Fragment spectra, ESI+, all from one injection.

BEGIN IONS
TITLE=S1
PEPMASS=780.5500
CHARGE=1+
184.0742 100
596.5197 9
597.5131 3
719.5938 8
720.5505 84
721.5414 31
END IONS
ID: Lipid: PC 36:5 (C44H78NO8P, [M+H]+). RT = 17.6 min.
Peak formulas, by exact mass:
- 721.5414: C42H76NO6P+•
- 184.0742: C5H15NO4P+

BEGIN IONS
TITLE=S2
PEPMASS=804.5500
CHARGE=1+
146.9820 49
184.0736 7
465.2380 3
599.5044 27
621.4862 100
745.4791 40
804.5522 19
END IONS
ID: Ion C44H80NNaO8P+, likely [M+Na]+ of C44H80NO8P; structure open. Likely class: Glycerophospholipids. RT = 17.8 min.
Peak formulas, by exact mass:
- 804.5522: precursor
- 745.4791: C41H71NaO8P+
- 599.5044: C39H67O4+
- 146.9820: C2H5NaO4P+

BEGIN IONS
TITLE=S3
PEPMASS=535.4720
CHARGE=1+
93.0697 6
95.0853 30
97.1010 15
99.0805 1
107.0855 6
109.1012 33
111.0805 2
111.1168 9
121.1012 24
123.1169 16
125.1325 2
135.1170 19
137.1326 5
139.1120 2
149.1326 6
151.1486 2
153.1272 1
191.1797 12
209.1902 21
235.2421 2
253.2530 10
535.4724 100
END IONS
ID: The ion is C34H63O4+. RT = 18.0 min.
Peak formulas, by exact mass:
- 535.4724: precursor
- 253.2530: C17H33O+
- 235.2421: C17H31+
- 209.1902: C14H25O+
- 191.1797: C14H23+
- 153.1272: C10H17O+
- 151.1486: C11H19+
- 149.1326: C11H17+
- 139.1120: C9H15O+
- 137.1326: C10H17+
- 135.1170: C10H15+
- 125.1325: C9H17+
- 123.1169: C9H15+
- 121.1012: C9H13+
- 111.1168: C8H15+
- 111.0805: C7H11O+
- 109.1012: C8H13+
- 107.0855: C8H11+
- 99.0805: C6H11O+
- 97.1010: C7H13+
- 95.0853: C7H11+
- 93.0697: C7H9+

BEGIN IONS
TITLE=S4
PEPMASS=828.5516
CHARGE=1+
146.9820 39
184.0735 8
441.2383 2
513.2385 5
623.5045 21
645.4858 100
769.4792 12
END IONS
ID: Ion C46H80NNaO8P+, likely [M+Na]+ of C46H80NO8P; structure open. Likely class: Glycerophospholipids. RT = 18.4 min.
Peak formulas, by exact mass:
- 769.4792: C43H71NaO8P+
- 623.5045: C41H67O4+
- 513.2385: C27H39NaO6P+
- 146.9820: C2H5NaO4P+

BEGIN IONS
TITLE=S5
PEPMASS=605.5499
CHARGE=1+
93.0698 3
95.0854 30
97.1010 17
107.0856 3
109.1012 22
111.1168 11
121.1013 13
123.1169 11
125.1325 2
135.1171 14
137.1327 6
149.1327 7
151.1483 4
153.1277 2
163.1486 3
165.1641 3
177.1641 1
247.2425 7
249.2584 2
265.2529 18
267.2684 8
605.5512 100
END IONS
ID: Ion C39H73O4+, likely [M+H-H2O]+ of C39H74O5; structure open. Likely class: Glycerolipids. RT = 18.6 min.
Peak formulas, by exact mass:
- 605.5512: precursor
- 267.2684: C18H35O+
- 265.2529: C18H33O+
- 249.2584: C18H33+
- 247.2425: C18H31+
- 177.1641: C13H21+
- 165.1641: C12H21+
- 163.1486: C12H19+
- 153.1277: C10H17O+
- 151.1483: C11H19+
- 149.1327: C11H17+
- 137.1327: C10H17+
- 135.1171: C10H15+
- 125.1325: C9H17+
- 123.1169: C9H15+
- 121.1013: C9H13+
- 111.1168: C8H15+
- 109.1012: C8H13+
- 107.0856: C8H11+
- 97.1010: C7H13+
- 95.0854: C7H11+
- 93.0698: C7H9+

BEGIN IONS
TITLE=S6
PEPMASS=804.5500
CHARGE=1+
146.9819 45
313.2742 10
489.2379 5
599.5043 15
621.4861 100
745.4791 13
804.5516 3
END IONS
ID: Ion C44H80NNaO8P+, likely [M+Na]+ of C44H80NO8P; structure open. Likely class: Glycerophospholipids. RT = 18.8 min.
Peak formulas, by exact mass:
- 804.5516: precursor
- 745.4791: C41H71NaO8P+
- 599.5043: C39H67O4+
- 489.2379: C25H39NaO6P+
- 313.2742: C19H37O3+
- 146.9819: C2H5NaO4P+

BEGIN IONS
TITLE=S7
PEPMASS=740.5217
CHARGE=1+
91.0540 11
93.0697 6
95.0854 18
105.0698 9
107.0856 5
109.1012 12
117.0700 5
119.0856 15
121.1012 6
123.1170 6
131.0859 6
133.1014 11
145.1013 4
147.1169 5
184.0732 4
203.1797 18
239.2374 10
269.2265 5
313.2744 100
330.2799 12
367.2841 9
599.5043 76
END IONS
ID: [M+H]+ of PE 36:4, C41H74NO8P (rule-based lipid annotation). Sum composition; the individual chains are not resolved. RT = 19.2 min.
Peak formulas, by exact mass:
- 599.5043: C39H67O4+
- 367.2841: C22H39O4+
- 330.2799: C22H36NO+
- 313.2744: C19H37O3+
- 269.2265: C20H29+
- 239.2374: C16H31O+
- 203.1797: C15H23+
- 147.1169: C11H15+
- 145.1013: C11H13+
- 133.1014: C10H13+
- 131.0859: C10H11+
- 123.1170: C9H15+
- 121.1012: C9H13+
- 119.0856: C9H11+
- 117.0700: C9H9+
- 109.1012: C8H13+
- 107.0856: C8H11+
- 105.0698: C8H9+
- 95.0854: C7H11+
- 93.0697: C7H9+
- 91.0540: C7H7+

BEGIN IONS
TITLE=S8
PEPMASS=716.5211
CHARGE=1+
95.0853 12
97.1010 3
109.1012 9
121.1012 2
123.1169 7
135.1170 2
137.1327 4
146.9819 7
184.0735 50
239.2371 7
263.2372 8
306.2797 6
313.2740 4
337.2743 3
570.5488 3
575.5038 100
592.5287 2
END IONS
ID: The ion is C39H75NO8P+. Likely class: Glycerophospholipids. RT = 19.5 min.
Peak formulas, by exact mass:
- 575.5038: C37H67O4+
- 306.2797: C20H36NO+
- 263.2372: C18H31O+
- 239.2371: C16H31O+
- 184.0735: C5H15NO4P+
- 123.1169: C9H15+
- 109.1012: C8H13+
- 95.0853: C7H11+

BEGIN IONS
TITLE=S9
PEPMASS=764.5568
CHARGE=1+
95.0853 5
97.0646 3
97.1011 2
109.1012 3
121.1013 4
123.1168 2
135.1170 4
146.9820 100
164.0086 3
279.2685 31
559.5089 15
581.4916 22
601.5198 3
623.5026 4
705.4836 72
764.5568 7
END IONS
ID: Ion C42H80NNaO7P+, likely [M+Na]+ of C42H80NO7P; structure open. Likely class: Glycerophospholipids. RT = 20.0 min.
Peak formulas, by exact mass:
- 764.5568: precursor
- 705.4836: C39H71NaO7P+
- 279.2685: C19H35O+
- 146.9820: C2H5NaO4P+
- 135.1170: C10H15+
- 95.0853: C7H11+

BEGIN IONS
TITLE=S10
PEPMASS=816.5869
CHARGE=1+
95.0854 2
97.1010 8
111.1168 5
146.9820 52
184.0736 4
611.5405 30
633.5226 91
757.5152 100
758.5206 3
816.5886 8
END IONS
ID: Ion C46H84NNaO7P+, likely [M+Na]+ of C46H84NO7P; structure open. Likely class: Glycerophospholipids. RT = 20.1 min.
Peak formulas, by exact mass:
- 816.5886: precursor
- 757.5152: C43H75NaO7P+
- 146.9820: C2H5NaO4P+
- 111.1168: C8H15+
- 97.1010: C7H13+

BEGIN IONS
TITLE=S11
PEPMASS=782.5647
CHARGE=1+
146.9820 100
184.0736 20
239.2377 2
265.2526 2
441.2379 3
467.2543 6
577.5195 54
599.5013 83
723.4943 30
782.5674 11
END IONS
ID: Lipid PC 34:1 (C42H82NO8P, [M+Na]+); chains and positions are not fixed. RT = 20.4 min.
Peak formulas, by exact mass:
- 782.5674: precursor
- 723.4943: C39H73NaO8P+
- 467.2543: C23H41NaO6P+
- 146.9820: C2H5NaO4P+

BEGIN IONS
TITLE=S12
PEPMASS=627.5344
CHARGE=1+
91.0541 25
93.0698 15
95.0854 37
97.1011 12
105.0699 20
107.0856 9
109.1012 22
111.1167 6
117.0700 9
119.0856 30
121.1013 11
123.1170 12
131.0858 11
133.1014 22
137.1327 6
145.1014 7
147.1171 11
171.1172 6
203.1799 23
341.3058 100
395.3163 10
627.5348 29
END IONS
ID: Ion C41H71O4+, likely [M+H-H2O]+ of C41H72O5; structure open. Likely class: Glycerolipids. RT = 21.1 min.
Peak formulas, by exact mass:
- 627.5348: precursor
- 395.3163: C24H43O4+
- 341.3058: C21H41O3+
- 203.1799: C15H23+
- 171.1172: C13H15+
- 147.1171: C11H15+
- 145.1014: C11H13+
- 137.1327: C10H17+
- 133.1014: C10H13+
- 131.0858: C10H11+
- 123.1170: C9H15+
- 121.1013: C9H13+
- 119.0856: C9H11+
- 117.0700: C9H9+
- 111.1167: C8H15+
- 109.1012: C8H13+
- 107.0856: C8H11+
- 105.0699: C8H9+
- 97.1011: C7H13+
- 95.0854: C7H11+
- 93.0698: C7H9+
- 91.0541: C7H7+

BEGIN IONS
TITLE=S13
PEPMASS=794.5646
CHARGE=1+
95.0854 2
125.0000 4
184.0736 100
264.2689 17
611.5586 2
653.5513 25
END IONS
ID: The ion is C45H81NO8P+. Likely class: Glycerophospholipids. RT = 21.2 min.
Peak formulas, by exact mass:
- 653.5513: C43H73O4+
- 264.2689: C18H34N+
- 184.0736: C5H15NO4P+

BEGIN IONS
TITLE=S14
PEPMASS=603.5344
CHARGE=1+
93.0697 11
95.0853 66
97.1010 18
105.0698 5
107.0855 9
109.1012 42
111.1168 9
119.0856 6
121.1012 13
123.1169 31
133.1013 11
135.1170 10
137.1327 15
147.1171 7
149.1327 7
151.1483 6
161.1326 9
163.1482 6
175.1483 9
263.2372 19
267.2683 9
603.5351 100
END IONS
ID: Ion C39H71O4+, likely [M+H-H2O]+ of C39H72O5; structure open. Likely class: Glycerolipids. RT = 21.3 min.
Peak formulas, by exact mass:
- 603.5351: precursor
- 267.2683: C18H35O+
- 263.2372: C18H31O+
- 175.1483: C13H19+
- 163.1482: C12H19+
- 161.1326: C12H17+
- 151.1483: C11H19+
- 149.1327: C11H17+
- 147.1171: C11H15+
- 137.1327: C10H17+
- 135.1170: C10H15+
- 133.1013: C10H13+
- 123.1169: C9H15+
- 121.1012: C9H13+
- 119.0856: C9H11+
- 111.1168: C8H15+
- 109.1012: C8H13+
- 107.0855: C8H11+
- 105.0698: C8H9+
- 97.1010: C7H13+
- 95.0853: C7H11+
- 93.0697: C7H9+

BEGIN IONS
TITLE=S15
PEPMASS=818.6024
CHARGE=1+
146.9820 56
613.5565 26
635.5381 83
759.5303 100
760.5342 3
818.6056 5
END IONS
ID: Ion C46H86NNaO7P+, likely [M+Na]+ of C46H86NO7P; structure open. Likely class: Glycerophospholipids. RT = 21.7 min.
Peak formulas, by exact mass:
- 818.6056: precursor
- 759.5303: C43H77NaO7P+
- 613.5565: C41H73O3+
- 146.9820: C2H5NaO4P+

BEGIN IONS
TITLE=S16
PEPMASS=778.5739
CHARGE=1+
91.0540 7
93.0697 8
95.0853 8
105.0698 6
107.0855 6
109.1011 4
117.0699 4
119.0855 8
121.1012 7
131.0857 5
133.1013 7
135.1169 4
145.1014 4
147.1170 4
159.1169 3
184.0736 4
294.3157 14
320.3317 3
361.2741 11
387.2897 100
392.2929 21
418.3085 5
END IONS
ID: The ion is C45H81NO7P+. Likely class: Glycerophospholipids. RT = 22.0 min.
Peak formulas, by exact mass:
- 418.3085: C22H45NO4P+
- 392.2929: C20H43NO4P+
- 387.2897: C25H39O3+
- 361.2741: C23H37O3+
- 294.3157: C20H40N+
- 145.1014: C11H13+
- 135.1169: C10H15+
- 133.1013: C10H13+
- 131.0857: C10H11+
- 121.1012: C9H13+
- 119.0855: C9H11+
- 107.0855: C8H11+
- 105.0698: C8H9+
- 95.0853: C7H11+
- 93.0697: C7H9+
- 91.0540: C7H7+

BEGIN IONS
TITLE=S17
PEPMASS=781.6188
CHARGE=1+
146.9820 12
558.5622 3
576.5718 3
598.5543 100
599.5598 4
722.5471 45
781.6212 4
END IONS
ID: Ion C43H87N2NaO6P+, likely [M+Na]+ of C43H87N2O6P; structure open. Likely class: Sphingolipids. RT = 22.1 min.
Peak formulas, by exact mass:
- 781.6212: precursor
- 722.5471: C40H78NNaO6P+
- 146.9820: C2H5NaO4P+

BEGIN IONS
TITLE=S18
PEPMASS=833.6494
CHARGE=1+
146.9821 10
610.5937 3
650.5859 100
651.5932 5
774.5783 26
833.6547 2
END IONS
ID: Ion C47H91N2NaO6P+, likely [M+Na]+ of C47H91N2O6P; structure open. Likely class: Sphingolipids. RT = 22.3 min.
Peak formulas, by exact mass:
- 833.6547: precursor
- 774.5783: C44H82NNaO6P+
- 146.9821: C2H5NaO4P+

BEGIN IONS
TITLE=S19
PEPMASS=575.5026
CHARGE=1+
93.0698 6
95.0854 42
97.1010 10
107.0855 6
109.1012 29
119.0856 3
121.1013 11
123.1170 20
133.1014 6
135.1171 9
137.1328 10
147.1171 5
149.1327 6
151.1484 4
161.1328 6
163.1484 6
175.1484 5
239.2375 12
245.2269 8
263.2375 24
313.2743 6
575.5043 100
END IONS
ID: The ion is C37H67O4+. Likely class: Glycerolipids. RT = 22.4 min.
Peak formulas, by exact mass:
- 575.5043: precursor
- 313.2743: C19H37O3+
- 263.2375: C18H31O+
- 245.2269: C18H29+
- 239.2375: C16H31O+
- 175.1484: C13H19+
- 163.1484: C12H19+
- 161.1328: C12H17+
- 151.1484: C11H19+
- 149.1327: C11H17+
- 147.1171: C11H15+
- 137.1328: C10H17+
- 135.1171: C10H15+
- 133.1014: C10H13+
- 123.1170: C9H15+
- 121.1013: C9H13+
- 119.0856: C9H11+
- 109.1012: C8H13+
- 107.0855: C8H11+
- 97.1010: C7H13+
- 95.0854: C7H11+
- 93.0698: C7H9+

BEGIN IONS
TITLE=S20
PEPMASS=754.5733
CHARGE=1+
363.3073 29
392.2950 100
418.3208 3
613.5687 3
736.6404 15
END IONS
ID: The ion is C43H81NO7P+. Likely class: Glycerophospholipids. RT = 22.4 min.
Peak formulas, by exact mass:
- 392.2950: C27H38NO+

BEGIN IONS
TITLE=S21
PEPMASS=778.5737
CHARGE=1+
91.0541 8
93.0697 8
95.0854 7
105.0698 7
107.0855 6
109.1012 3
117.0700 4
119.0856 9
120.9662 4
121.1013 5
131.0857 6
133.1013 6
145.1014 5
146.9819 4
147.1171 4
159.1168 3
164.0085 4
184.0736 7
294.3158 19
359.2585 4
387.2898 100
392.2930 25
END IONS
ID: The ion is C45H81NO7P+. Likely class: Glycerophospholipids. RT = 22.4 min.
Peak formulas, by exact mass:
- 392.2930: C20H43NO4P+
- 387.2898: C25H39O3+
- 359.2585: C23H35O3+
- 294.3158: C20H40N+
- 184.0736: C5H15NO4P+
- 145.1014: C11H13+
- 133.1013: C10H13+
- 131.0857: C10H11+
- 121.1013: C9H13+
- 119.0856: C9H11+
- 107.0855: C8H11+
- 105.0698: C8H9+
- 95.0854: C7H11+
- 93.0697: C7H9+
- 91.0541: C7H7+

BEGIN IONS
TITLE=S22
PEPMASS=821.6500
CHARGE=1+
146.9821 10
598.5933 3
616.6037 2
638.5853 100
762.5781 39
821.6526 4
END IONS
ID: Ion C46H91N2NaO6P+, likely [M+Na]+ of C46H91N2O6P; structure open. Likely class: Sphingolipids. RT = 22.8 min.
Peak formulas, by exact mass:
- 821.6526: precursor
- 762.5781: C43H82NNaO6P+
- 146.9821: C2H5NaO4P+

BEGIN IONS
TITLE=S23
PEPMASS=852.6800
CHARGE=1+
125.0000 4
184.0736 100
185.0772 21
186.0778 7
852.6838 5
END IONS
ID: [M+H]+ of PC O-42:4, C50H94NO7P (rule-based lipid annotation). RT = 22.9 min.
Peak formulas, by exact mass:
- 852.6838: precursor
- 184.0736: C5H15NO4P+
- 125.0000: C2H6O4P+

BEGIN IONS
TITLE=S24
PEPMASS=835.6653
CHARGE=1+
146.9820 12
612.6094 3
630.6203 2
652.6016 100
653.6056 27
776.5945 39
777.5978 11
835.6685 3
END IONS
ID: Lipid SM 42:2;O2 (C47H93N2O6P, [M+Na]+); chains and positions are not fixed. RT = 23.1 min.
Peak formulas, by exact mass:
- 835.6685: precursor
- 776.5945: C44H84NNaO6P+
- 146.9820: C2H5NaO4P+

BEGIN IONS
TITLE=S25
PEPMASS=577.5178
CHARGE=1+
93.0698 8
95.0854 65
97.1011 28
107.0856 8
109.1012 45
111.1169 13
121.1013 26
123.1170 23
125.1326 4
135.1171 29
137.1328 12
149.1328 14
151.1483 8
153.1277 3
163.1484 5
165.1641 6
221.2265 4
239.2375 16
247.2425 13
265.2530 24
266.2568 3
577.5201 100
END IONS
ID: The ion is C37H69O4+. RT = 23.3 min.
Peak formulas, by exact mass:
- 577.5201: precursor
- 265.2530: C18H33O+
- 247.2425: C18H31+
- 239.2375: C16H31O+
- 221.2265: C16H29+
- 165.1641: C12H21+
- 163.1484: C12H19+
- 153.1277: C10H17O+
- 151.1483: C11H19+
- 149.1328: C11H17+
- 137.1328: C10H17+
- 135.1171: C10H15+
- 125.1326: C9H17+
- 123.1170: C9H15+
- 121.1013: C9H13+
- 111.1169: C8H15+
- 109.1012: C8H13+
- 107.0856: C8H11+
- 97.1011: C7H13+
- 95.0854: C7H11+
- 93.0698: C7H9+

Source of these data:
Acquired on: LTQ Velos ETD
Study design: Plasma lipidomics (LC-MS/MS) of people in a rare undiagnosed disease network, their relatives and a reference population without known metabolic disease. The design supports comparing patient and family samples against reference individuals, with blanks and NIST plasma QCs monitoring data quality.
Method: LC-MS/MS lipidomics positive mode
Run type: pooled QC
Project: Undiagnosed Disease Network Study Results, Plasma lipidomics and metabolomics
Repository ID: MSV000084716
